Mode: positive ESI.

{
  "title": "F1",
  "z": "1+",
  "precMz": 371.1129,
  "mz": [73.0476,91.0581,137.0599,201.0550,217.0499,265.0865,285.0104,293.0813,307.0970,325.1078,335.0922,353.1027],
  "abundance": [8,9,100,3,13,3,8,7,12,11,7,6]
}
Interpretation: Composition C20H19O7+; not identified further. (p = 1.00). Retention time: 11.7 min.

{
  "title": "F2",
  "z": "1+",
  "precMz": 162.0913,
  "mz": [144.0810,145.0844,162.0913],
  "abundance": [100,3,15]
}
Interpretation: Ion C10H12NO+, likely [M+H]+ of C10H11NO; structure open. (p = 0.98). Retention time: 11.8 min.
Possible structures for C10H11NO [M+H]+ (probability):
  Indole-3-ethanol, OCCc1c[nH]c2ccccc12 (32%)
  2-(2H-isoindol-5-yl)ethanol, OCCc1ccc2c[nH]cc2c1 (3%)
  not listed (65%)

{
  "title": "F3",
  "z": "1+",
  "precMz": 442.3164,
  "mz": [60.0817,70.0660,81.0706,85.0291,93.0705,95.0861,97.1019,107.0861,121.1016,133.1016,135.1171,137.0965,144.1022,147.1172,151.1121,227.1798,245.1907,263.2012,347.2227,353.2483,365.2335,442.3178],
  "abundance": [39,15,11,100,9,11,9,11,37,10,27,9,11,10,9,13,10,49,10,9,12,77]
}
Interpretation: Peaks explained: 263.2012 C17H27O2+, 85.0291 C4H5O2+, 60.0817 C3H10N+. acylcarnitine; CAR 17:2;O2; C24H43NO6; [M+H]+. Retention time: 11.8 min.

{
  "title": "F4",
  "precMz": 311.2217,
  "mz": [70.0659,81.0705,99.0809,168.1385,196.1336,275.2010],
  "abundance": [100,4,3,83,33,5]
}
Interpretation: Unknown. Retention time: 11.9 min.

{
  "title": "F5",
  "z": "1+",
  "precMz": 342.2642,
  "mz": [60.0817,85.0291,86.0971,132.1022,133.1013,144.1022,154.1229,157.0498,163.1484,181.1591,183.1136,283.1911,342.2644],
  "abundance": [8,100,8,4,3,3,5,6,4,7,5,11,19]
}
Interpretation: Main product ions: 283.1911 C16H27O4+, 181.1591 C12H21O+, 157.0498 C7H9O4+, 86.0971 C5H12N+, 85.0291 C4H5O2+, 60.0817 C3H10N+. [M+H]+ of CAR 12:1, C19H35NO4 (rule-based lipid annotation). Retention time: 11.9 min.

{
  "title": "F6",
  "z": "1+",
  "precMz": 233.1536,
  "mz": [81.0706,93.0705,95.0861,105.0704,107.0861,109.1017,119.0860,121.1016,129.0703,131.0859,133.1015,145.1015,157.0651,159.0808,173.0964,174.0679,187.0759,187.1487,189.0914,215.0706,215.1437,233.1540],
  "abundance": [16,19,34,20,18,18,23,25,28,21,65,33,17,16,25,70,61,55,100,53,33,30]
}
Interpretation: Composition C15H21O2+; not identified further. (p = 1.00). Retention time: 11.9 min.

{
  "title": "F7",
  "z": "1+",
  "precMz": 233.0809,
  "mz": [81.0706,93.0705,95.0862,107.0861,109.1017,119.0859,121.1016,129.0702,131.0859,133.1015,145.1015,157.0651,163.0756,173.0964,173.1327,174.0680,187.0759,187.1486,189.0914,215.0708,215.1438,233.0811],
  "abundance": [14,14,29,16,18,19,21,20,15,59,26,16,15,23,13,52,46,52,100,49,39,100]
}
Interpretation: Peaks explained: 215.0708 C13H11O3+, 189.0914 C12H13O2+, 187.0759 C12H11O2+, 133.1015 C10H13+. Composition C13H13O4+; not identified further. (p = 1.00). Retention time: 11.9 min.

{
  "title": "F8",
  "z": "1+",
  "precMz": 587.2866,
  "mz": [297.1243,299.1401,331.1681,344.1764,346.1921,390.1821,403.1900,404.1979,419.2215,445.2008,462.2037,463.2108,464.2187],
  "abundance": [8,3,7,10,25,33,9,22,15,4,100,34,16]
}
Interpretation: Peaks explained: 462.2037 C26H28N3O5+, 390.1821 C23H24N3O3+, 346.1921 C22H24N3O+. Ion C33H39N4O6+, likely [M+H]+ of C33H38N4O6; structure open. Class: Tetrapyrroles and derivatives. (p = 0.91). Retention time: 11.9 min.
Possible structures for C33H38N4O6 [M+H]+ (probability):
  C=CC1=C(C)C(=O)NC1=CC1=NC(=Cc2[nH]c(CC3NC(=O)C(CC)=C3C)c(C)c2CCC(=O)O)C(CCC(=O)O)=C1C (in silico) (12%)
  not listed (88%)

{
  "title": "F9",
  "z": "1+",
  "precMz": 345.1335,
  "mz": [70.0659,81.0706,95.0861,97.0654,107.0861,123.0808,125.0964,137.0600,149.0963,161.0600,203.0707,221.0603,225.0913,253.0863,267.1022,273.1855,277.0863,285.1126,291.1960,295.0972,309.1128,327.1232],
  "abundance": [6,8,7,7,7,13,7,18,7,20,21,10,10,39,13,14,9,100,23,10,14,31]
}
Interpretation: Fragment formulas: 327.1232 C19H19O5+, 285.1126 C17H17O4+, 253.0863 C16H13O3+, 203.0707 C12H11O3+. Ion C19H21O6+, likely [M+H]+ of C19H20O6; structure open. (p = 0.74). Retention time: 12.0 min.

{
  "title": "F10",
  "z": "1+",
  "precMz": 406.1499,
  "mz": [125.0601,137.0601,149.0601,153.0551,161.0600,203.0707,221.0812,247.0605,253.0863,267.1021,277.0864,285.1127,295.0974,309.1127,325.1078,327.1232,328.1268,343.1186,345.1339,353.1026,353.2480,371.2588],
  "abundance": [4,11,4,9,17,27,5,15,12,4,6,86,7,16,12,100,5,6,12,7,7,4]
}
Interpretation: Assigned ions: 327.1232 C19H19O5+, 309.1127 C19H17O4+, 285.1127 C17H17O4+, 247.0605 C13H11O5+, 203.0707 C12H11O3+, 161.0600 C10H9O2+. Ion C20H24NO8+, likely [M+NH4]+ of C20H20O8; structure open. (p = 0.97). Retention time: 12.0 min.
Possible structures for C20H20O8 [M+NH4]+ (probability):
  COc1cc(C2Oc3c(OC)cc(CCC(=O)O)cc3C2C(=O)O)ccc1O (in silico) (12%)
  COc1cc(C2OC(O)C3C(c4ccc(O)c(OC)c4)OC(=O)C23)ccc1O (4%)
  COc1cc(C2c3cc(O)c(OC)cc3C(CC(=O)O)C2C(=O)O)ccc1O (4%)
  not listed (80%)

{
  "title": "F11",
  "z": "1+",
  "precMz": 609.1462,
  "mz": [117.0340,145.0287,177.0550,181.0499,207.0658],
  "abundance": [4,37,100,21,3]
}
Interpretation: Fragment formulas: 181.0499 C9H9O4+, 177.0550 C10H9O3+, 145.0287 C9H5O2+. Best ion formula, uncertain: C27H29O16+. (p = 0.73). Retention time: 12.0 min.

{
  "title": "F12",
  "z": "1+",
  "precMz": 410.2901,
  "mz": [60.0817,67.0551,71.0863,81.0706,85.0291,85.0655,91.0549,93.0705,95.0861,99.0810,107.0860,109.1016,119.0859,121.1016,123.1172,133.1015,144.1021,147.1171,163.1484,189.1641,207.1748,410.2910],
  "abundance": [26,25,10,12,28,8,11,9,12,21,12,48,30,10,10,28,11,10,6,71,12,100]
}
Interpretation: Main product ions: 189.1641 C14H21+, 119.0859 C9H11+, 109.1016 C8H13+. Composition C23H40NO5+; not identified further. (p = 0.98). Retention time: 12.1 min.

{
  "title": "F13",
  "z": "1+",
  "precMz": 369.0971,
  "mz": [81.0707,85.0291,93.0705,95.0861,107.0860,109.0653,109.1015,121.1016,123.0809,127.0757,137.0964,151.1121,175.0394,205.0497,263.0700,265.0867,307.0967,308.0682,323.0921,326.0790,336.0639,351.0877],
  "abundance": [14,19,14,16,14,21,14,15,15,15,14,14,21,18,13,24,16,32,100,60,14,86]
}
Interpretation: Fragments: 351.0877 C20H15O6+, 323.0921 C19H15O5+, 265.0867 C17H13O3+. Composition C20H17O7+; not identified further. (p = 1.00). Retention time: 12.2 min.

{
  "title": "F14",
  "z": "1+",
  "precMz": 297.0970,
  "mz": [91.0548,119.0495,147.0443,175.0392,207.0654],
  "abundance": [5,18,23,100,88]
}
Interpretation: Fragments: 207.0654 C11H11O4+, 175.0392 C10H7O3+. Ion C14H17O7+; neutral C14H16O7, RDBE 7; structure open. Retention time: 12.3 min.

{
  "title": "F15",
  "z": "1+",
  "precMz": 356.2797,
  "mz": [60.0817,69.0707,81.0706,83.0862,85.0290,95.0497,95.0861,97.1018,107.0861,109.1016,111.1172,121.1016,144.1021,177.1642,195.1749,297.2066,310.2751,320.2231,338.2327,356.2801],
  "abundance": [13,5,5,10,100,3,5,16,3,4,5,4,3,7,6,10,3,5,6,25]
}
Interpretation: Peaks explained: 297.2066 C17H29O4+, 177.1642 C13H21+, 97.1018 C7H13+, 85.0290 C4H5O2+, 83.0862 C6H11+, 60.0817 C3H10N+. Lipid: CAR 13:1 (C20H37NO4, [M+H]+). Double-bond position and branching are not determined. Retention time: 12.3 min.

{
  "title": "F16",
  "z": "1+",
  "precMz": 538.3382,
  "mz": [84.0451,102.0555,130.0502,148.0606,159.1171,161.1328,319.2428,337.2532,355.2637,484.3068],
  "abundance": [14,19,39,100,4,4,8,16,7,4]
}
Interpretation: Peaks explained: 148.0606 C5H10NO4+, 130.0502 C5H8NO3+, 102.0555 C4H8NO2+. Ion C29H48NO8+, likely [M+H]+ of C29H47NO8; structure open. Class: Steroids and steroid derivatives. (p = 0.96). Retention time: 12.3 min.

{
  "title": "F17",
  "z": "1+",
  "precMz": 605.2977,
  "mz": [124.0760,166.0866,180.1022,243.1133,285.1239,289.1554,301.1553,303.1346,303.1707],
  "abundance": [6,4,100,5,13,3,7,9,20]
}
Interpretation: Peaks explained: 303.1707 C17H23N2O3+, 285.1239 C16H17N2O3+, 180.1022 C10H14NO2+. Composition C33H41N4O7+; not identified further. Class: Tetrapyrroles and derivatives. (p = 0.90). Retention time: 12.6 min.

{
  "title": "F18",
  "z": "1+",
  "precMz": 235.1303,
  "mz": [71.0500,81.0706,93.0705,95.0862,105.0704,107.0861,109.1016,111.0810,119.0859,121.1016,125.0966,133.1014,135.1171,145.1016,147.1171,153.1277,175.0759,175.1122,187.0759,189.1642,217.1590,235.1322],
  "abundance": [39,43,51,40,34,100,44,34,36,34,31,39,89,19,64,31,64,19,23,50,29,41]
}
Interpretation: Composition C12H20NaO3+; not identified further. This ion alone may not settle the call. (p = 0.92). Retention time: 12.6 min.

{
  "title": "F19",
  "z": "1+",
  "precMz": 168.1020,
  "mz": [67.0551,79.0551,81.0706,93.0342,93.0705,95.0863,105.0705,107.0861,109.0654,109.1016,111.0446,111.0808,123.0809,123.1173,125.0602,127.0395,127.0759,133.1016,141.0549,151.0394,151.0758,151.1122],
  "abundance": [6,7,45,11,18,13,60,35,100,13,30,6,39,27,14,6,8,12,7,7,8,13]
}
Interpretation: Fragments: 123.0809 C8H11O+, 109.0654 C7H9O+, 105.0705 C8H9+, 81.0706 C6H9+. Composition C9H14NO2+; not identified further. (p = 1.00). Retention time: 12.6 min.
Possible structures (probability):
  Azaspirodecanedione, O=C1CC2(CCCC2)CC(=O)N1 as [M+H]+ (8%)
  Hydrocinnamic acid, O=C(O)CCc1ccccc1 as [M+NH4]+ (6%)
  2,5-Dihydrophenylalanine, NC(CC1=CCC=CC1)C(=O)O as [M+H]+ (3%)
  not listed (83%)

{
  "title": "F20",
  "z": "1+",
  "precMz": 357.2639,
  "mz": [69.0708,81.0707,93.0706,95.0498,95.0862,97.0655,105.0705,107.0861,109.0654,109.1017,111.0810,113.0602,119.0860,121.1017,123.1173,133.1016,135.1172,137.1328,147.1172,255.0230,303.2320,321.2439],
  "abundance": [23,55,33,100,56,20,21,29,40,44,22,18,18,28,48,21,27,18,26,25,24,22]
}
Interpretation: Peaks explained: 123.1173 C9H15+, 109.1017 C8H13+, 109.0654 C7H9O+, 95.0862 C7H11+, 93.0706 C7H9+, 81.0707 C6H9+. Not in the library, but it fragments like FA 18:1;O2 offset by +42.0106 = +C2H2O. (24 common, 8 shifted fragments) Formula C20H36O5, [M+H]+. The formula is firmer than the structure. Retention time: 12.7 min.

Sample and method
Sample origin: Mus musculus
Acquired on: Q-Exactive
Study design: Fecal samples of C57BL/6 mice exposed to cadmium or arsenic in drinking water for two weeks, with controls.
Run details: medium: drinking water; method: nanoLC Q-Exactive positive DDA; material: feces; time: 2 weeks exposure; strain: C57BL/6
Title: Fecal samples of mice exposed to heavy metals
